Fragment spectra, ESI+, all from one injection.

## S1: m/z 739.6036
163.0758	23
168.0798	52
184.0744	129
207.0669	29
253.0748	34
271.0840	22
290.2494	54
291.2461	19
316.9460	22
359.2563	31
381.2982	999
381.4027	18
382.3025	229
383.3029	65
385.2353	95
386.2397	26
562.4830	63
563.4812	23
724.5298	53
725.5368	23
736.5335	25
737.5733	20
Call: Composition C42H84NaO8+; not identified further. RT 593 s.

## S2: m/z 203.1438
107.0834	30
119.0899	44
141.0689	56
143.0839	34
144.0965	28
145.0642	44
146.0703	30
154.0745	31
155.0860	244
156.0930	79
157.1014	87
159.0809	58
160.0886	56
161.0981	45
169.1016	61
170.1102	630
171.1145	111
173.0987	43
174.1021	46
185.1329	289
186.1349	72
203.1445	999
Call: Composition C14H19O+; not identified further. RT 449 s.
Annotated peaks: 141.0689 C11H9+ (C3H10O lost) | 145.0642 C10H9O+ (C4H10 lost) | 155.0860 C12H11+ (C2H8O lost) | 157.1014 C12H13+ (C2H6O lost) | 159.0809 C11H11O+ (C3H8 lost) | 169.1016 C13H13+ (CH6O lost) | 185.1329 C14H17+ (H2O lost) | 203.1445 precursor

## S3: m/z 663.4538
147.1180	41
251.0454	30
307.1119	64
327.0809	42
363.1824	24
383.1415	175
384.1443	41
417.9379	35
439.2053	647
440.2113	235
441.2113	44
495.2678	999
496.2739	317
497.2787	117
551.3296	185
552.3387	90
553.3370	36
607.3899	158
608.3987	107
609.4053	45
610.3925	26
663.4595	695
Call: C42H63O4P, seen as [M+H]+. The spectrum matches Tris(2,4-di-tert-butylphenyl)phosphate, CC(C)(C)c1ccc(OP(=O)(Oc2ccc(C(C)(C)C)cc2C(C)(C)C)Oc2ccc(C(C)(C)C)cc2C(C)(C)C)c(C(C)(C)C)c1 (MSI level 2). Belongs to Organic phosphoric acids and derivatives. RT 763 s.
Annotated peaks: 383.1415 C22H24O4P+ | 439.2053 C26H32O4P+ | 495.2678 C30H40O4P+ | 551.3296 C34H48O4P+ | 607.3899 C38H56O4P+ (C4H8 lost) | 663.4595 precursor

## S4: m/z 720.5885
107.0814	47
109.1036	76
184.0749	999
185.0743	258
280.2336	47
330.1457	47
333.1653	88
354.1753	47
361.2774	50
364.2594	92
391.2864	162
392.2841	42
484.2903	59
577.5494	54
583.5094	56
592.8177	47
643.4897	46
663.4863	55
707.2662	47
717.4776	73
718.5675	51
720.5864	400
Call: Lipid: PC O-32:0 (C40H82NO7P, [M+H]+). RT 630 s.
Annotated peaks: 364.2594 C18H39NO4P+ | 391.2864 C24H39O4+ | 583.5094 C39H67O3+ | 720.5864 precursor

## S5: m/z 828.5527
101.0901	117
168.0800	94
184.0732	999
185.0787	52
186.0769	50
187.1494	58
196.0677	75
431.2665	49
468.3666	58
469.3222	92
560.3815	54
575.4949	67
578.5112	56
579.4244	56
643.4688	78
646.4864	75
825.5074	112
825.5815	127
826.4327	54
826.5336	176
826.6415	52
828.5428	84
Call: Level 3: PC 40:9 | C48H78NO8P | [M+H]+. RT 591 s.
Annotated peaks: 184.0732 C5H15NO4P+ | 187.1494 C14H19+

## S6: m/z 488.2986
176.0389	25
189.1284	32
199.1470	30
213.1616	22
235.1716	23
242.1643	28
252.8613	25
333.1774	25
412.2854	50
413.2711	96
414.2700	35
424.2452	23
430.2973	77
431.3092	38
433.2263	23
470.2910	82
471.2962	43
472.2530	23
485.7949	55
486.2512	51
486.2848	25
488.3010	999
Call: Composition C26H43NNaO6+; not identified further. Likely class: Steroids and steroid derivatives. RT 340 s.
Annotated peaks: 189.1284 C13H17O+ | 235.1716 C15H23O2+ | 413.2711 C26H37O4+ (H6NNaO2 lost) | 430.2973 C26H40NO4+ (H3NaO2 lost) | 470.2910 C26H41NNaO5+ (H2O lost) | 488.3010 precursor

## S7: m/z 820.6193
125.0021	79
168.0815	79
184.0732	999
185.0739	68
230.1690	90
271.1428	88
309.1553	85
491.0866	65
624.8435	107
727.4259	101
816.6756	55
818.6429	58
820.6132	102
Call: [M+H]+ of PC O-40:6, C48H86NO7P (rule-based lipid annotation). Only the total of carbons and double bonds is known. RT 537 s.
Annotated peaks: 168.0815 C12H10N+ | 184.0732 C5H15NO4P+

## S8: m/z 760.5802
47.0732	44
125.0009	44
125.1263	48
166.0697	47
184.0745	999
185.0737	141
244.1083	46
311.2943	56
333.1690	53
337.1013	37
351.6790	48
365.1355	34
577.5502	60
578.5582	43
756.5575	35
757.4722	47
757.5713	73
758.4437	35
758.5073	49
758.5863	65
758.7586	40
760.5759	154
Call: Fragments are those of a phosphatidylcholine. Mass fits PC 34:1, C42H82NO8P, as [M+H]+. Only the total of carbons and double bonds is known. RT 581 s.
Annotated peaks: 125.0009 C2H6O4P+ | 184.0745 C5H15NO4P+ | 311.2943 C20H39O2+

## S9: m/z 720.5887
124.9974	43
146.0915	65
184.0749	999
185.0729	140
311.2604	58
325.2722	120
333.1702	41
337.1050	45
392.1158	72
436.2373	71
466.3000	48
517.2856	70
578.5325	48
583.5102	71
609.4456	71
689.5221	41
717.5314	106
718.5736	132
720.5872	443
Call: ether phosphatidylcholine; PC O-32:0; C40H82NO7P; [M+H]+. RT 566 s.
Annotated peaks: 311.2604 C19H35O3+ | 325.2722 C20H37O3+ | 578.5325 C33H73NO4P+ | 583.5102 C39H67O3+ | 720.5872 precursor

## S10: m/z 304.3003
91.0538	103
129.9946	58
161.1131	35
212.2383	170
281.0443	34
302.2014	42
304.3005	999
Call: Composition C21H38N+; not identified further. Likely class: Benzene and substituted derivatives. RT 840 s.
Annotated peaks: 91.0538 C7H7+ | 212.2383 C14H30N+ (C7H8 lost) | 304.3005 precursor

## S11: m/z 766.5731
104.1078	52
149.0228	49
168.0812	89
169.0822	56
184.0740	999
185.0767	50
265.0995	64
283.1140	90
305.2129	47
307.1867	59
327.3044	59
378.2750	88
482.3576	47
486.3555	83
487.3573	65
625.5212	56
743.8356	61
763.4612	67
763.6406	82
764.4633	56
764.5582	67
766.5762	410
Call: ether phosphatidylcholine; PC O-36:5; C44H80NO7P; [M+H]+. RT 633 s.
Annotated peaks: 104.1078 C5H14NO+ | 149.0228 C8H5O3+ | 168.0812 C12H10N+ | 184.0740 C5H15NO4P+ | 283.1140 C21H15O+ | 305.2129 C19H29O3+ | 327.3044 C24H39+ | 378.2750 C19H41NO4P+ | 482.3576 C24H53NO6P+ | 487.3573 C27H52O5P+ | 766.5762 precursor

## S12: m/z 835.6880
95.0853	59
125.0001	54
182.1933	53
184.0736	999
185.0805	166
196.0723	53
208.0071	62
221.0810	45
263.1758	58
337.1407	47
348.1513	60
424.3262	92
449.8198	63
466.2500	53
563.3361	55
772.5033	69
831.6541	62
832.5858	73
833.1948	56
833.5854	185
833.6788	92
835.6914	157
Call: Composition C46H96N2O8P+; not identified further. Likely class: Glycerophospholipids. RT 615 s.
Annotated peaks: 95.0853 C7H11+ | 125.0001 C2H6O4P+ | 184.0736 C5H15NO4P+ | 185.0805 C9H13O4+ | 196.0723 C6H15NO4P+ | 221.0810 C12H13O4+ | 835.6914 precursor

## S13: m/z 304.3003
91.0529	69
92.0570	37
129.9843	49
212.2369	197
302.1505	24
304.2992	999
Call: Composition C21H38N+; not identified further. Likely class: Benzene and substituted derivatives. RT 810 s.
Annotated peaks: 212.2369 C14H30N+ (C7H8 lost) | 304.2992 precursor

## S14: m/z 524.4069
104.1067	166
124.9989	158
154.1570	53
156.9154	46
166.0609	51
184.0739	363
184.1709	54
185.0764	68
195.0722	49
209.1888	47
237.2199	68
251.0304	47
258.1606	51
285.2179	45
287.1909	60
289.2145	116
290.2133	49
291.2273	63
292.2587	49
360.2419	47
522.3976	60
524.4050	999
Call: Likely formula C27H58NO6P ([M+H]+, ion C27H59NO6P+). Likely class: Glycerophospholipids. RT 537 s.
Annotated peaks: 104.1067 C5H14NO+ | 124.9989 C2H6O4P+ | 184.0739 C5H15NO4P+ | 184.1709 C11H22NO+ | 209.1888 C14H25O+ | 237.2199 C16H29O+
Ranked candidates for C27H58NO6P [M+H]+: 0.38 Edelfosine, CCCCCCCCCCCCCCCCCCOCC(COP(=O)([O-])OCC[N+](C)(C)C)OC | 0.04 CCCCCCCCCCCCCCCCCCC(OP(=O)([O-])OCC[N+](C)(C)C)C(CO)OC | 0.58 none of these

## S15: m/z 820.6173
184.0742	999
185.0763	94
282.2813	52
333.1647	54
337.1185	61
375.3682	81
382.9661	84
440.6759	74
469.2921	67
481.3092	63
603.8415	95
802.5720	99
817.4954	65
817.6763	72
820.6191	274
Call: ether phosphatidylcholine; PC O-40:6; C48H86NO7P; [M+H]+. RT 542 s.
Annotated peaks: 184.0742 C5H15NO4P+ | 282.2813 C18H36NO+ | 337.1185 C17H22O5P+ | 481.3092 C27H46O5P+ | 820.6191 precursor

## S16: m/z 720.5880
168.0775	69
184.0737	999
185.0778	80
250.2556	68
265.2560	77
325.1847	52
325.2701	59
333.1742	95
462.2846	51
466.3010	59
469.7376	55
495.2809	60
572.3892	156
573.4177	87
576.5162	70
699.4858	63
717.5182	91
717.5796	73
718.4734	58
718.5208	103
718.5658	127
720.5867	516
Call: [M+H]+ of PC O-32:0, C40H82NO7P (rule-based lipid annotation). RT 632 s.
Annotated peaks: 168.0775 C5H15NO3P+ | 184.0737 C5H15NO4P+ | 720.5867 precursor

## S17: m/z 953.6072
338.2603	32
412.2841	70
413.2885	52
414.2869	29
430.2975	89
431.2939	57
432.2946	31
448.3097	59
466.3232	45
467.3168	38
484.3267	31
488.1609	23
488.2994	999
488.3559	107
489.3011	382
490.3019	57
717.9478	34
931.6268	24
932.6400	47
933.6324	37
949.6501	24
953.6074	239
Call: Composition C52H86N2NaO12+; not identified further. Likely class: Steroids and steroid derivatives. RT 340 s.
Annotated peaks: 430.2975 C26H40NO4+

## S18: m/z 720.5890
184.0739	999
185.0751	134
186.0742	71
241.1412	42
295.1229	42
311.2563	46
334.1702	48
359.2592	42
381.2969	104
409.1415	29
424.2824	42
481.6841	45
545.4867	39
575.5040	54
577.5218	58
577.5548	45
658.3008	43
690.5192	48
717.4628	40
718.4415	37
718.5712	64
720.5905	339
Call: ether phosphatidylcholine; PC O-32:0; C40H82NO7P; [M+H]+. RT 597 s.
Annotated peaks: 184.0739 C5H15NO4P+ | 311.2563 C19H35O3+ | 359.2592 C23H35O3+ | 424.2824 C20H43NO6P+ | 575.5040 C37H67O4+ | 577.5218 C37H69O4+ | 577.5548 C38H73O3+ | 720.5905 precursor

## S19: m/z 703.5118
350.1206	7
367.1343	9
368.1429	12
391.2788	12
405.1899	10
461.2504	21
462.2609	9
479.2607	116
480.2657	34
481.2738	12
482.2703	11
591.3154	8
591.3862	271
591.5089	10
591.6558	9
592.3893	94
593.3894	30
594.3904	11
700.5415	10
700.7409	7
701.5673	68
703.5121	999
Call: Not annotated. RT 753 s.

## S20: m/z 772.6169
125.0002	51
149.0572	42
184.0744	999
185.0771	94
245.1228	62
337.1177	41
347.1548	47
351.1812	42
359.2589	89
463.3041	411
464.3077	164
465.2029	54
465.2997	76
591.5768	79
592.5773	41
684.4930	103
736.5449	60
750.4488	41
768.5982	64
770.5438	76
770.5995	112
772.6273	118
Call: Level 3: PC O-36:2 | C44H86NO7P | [M+H]+. RT 607 s.
Annotated peaks: 125.0002 C2H6O4P+ | 184.0744 C5H15NO4P+ | 359.2589 C23H35O3+ | 465.2997 C23H46O7P+ | 772.6273 precursor

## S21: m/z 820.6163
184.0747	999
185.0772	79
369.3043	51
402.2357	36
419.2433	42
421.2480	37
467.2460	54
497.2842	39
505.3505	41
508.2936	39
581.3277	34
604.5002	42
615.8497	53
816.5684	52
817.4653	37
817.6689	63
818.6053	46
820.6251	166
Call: [M+H]+ of PC O-40:6, C48H86NO7P (rule-based lipid annotation). RT 559 s.

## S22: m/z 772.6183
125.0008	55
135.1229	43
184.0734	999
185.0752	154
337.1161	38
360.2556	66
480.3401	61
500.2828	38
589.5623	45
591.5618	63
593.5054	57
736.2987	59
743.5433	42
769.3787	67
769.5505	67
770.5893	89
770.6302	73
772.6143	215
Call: ether phosphatidylcholine; PC O-36:2; C44H86NO7P; [M+H]+. RT 602 s.
Annotated peaks: 125.0008 C2H6O4P+ | 184.0734 C5H15NO4P+ | 360.2556 C22H34NO3+ | 593.5054 C37H70O3P+ | 772.6143 precursor

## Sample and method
Organism: Tunicata
Acquired on: Bruker Maxis qTOF
Study design: Extracts of South African tunicates were profiled by LC-MS/MS for molecular networking. The runs are individual collected specimens with no designed comparison.
Preparation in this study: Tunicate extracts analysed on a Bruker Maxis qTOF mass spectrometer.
Material: tunicate extract
Setting: South Africa marine collection
Method: Bruker Maxis qTOF
Dataset: South African Tunicate Collection
MassIVE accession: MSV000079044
